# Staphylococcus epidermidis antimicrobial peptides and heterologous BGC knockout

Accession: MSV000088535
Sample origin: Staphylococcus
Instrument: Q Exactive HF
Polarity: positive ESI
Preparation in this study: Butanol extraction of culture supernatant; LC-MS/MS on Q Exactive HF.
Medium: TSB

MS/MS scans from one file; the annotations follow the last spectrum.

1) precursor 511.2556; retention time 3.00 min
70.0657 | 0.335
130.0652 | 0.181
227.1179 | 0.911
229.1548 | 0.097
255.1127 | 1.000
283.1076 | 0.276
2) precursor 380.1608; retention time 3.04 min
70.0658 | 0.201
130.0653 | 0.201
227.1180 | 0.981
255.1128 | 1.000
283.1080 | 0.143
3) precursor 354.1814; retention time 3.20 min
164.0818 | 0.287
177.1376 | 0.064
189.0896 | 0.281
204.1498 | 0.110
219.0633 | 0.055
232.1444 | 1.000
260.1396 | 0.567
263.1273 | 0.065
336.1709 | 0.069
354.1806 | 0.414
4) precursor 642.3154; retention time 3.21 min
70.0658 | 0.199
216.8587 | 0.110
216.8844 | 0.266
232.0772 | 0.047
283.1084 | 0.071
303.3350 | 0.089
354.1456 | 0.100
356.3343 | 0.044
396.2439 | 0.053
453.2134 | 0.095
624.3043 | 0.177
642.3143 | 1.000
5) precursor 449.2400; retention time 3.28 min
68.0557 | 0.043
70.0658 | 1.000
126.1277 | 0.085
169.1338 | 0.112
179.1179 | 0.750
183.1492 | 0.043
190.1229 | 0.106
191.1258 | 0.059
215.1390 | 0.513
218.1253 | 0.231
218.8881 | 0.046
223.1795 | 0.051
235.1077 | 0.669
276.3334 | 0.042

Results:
1 (511.2556): Ion C27H35N4O6+, likely [M+H]+ of C27H34N4O6; structure open. Estimated probability 0.95.
Annotated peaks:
- 283.1076 = C16H15N2O3+
- 255.1127 = C15H15N2O2+
- 229.1548 = C11H21N2O3+
- 227.1179 = C14H15N2O+
- 130.0652 = C9H8N+
- 70.0657 = C4H8N+
2 (380.1608): Ion C21H22N3O4+, likely [M+H]+ of C21H21N3O4; structure open. Estimated probability 0.97.
Annotated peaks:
- 283.1080 = C16H15N2O3+
- 255.1128 = C15H15N2O2+
- 227.1180 = C14H15N2O+
- 130.0653 = C9H8N+
- 70.0658 = C4H8N+
3 (354.1814): Ion C20H24N3O3+, likely [M+H]+ of C20H23N3O3; structure open. Estimated probability 0.79.
Annotated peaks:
- 354.1806 = C20H24N3O3+ (precursor)
- 336.1709 = C20H22N3O2+
- 260.1396 = C14H18N3O2+
- 232.1444 = C13H18N3O+
- 204.1498 = C12H18N3+
- 189.0896 = C10H11N3O+•
- 164.0818 = C8H10N3O+
4 (642.3154): Unassigned.
5 (449.2400): Ion C22H33N4O6+, likely [M+H]+ of C22H32N4O6; structure open. Estimated probability 0.93.
Annotated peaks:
- 235.1077 = C12H15N2O3+
- 215.1390 = C10H19N2O3+
- 190.1229 = C12H16NO+
- 183.1492 = C10H19N2O+
- 179.1179 = C10H15N2O+
- 169.1338 = C9H17N2O+
- 126.1277 = C8H16N+
- 70.0658 = C4H8N+
